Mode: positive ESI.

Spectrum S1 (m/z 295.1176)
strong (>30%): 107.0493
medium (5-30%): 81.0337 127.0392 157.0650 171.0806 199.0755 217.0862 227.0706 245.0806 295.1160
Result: Ion C15H19O6+, likely [M+H]+ of C15H18O6; structure open. (p = 0.86). Eluted at 5.4 min.

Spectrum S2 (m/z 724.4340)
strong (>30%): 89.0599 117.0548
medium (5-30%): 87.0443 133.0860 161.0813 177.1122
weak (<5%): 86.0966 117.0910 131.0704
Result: Fragment formulas: 177.1122 C8H17O4+, 161.0813 C7H13O4+, 133.0860 C6H13O3+, 117.0548 C5H9O3+, 89.0599 C4H9O2+, 87.0443 C4H7O2+. Ion C31H66NO17+, likely [M+NH4]+ of C31H62O17; structure open. Likely class: Carboxylic acids and derivatives. (p = 0.96). Eluted at 5.4 min.
Ranked candidates for C31H62O17 [M+NH4]+: 0.44 COC(=O)COCCOCCOCCOCCOCCOCCOCCOCCOCCOCCOCCOCCOCCOCCO; 0.09 O=C(O)CCOCCOCCOCCOCCOCCOCCOCCOCCOCCOCCOCCOCCOCCOCCO; 0.47 not listed

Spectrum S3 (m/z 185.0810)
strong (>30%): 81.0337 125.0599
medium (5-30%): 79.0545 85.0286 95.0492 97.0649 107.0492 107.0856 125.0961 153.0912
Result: The ion is C9H13O4+. (p = 1.00). Eluted at 5.5 min.

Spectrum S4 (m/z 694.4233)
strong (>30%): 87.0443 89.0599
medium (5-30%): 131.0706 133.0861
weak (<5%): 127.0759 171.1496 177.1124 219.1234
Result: Ion C30H64NO16+, likely [M+NH4]+ of C30H60O16; structure open. Likely class: Organooxygen compounds. (p = 0.98). Eluted at 5.5 min.
Ranked candidates for C30H60O16 [M+NH4]+: 0.18 CC(=O)OCCOCCOCCOCCOCCOCCOCCOCCOCCOCCOCCOCCOCCOCCO (in silico); 0.82 not listed

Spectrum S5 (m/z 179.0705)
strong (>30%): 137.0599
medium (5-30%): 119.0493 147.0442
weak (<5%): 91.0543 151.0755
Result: The ion is C10H11O3+. (p = 1.00). Eluted at 5.5 min.

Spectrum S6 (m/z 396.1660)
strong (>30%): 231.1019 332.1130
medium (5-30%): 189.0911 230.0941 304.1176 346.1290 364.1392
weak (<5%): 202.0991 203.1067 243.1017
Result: The ion is C19H26NO8+. (p = 0.97). Eluted at 5.6 min.

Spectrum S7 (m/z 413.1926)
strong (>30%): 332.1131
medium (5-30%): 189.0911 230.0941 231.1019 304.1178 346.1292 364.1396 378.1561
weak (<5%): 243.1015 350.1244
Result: Ion C19H29N2O8+, likely [M+NH4]+ of C19H25NO8; structure open. (p = 0.93). Eluted at 5.6 min.

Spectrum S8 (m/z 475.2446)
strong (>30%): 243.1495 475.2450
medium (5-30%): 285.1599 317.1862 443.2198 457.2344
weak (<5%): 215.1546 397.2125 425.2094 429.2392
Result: Assigned ions: 457.2344 C25H33N2O6+, 285.1599 C17H21N2O2+, 243.1495 C15H19N2O+. Ion C25H35N2O7+, likely [M+H]+ of C25H34N2O7; structure open. (p = 0.92). Eluted at 5.6 min.

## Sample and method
Source given for the study: environmental samples
Mass spectrometer: Q Exactive
Sample metadata: extract: solid-phase extraction (PPL); setting: coral reef, Moorea; material: reef seawater dissolved organic matter (PPL extract)
Project: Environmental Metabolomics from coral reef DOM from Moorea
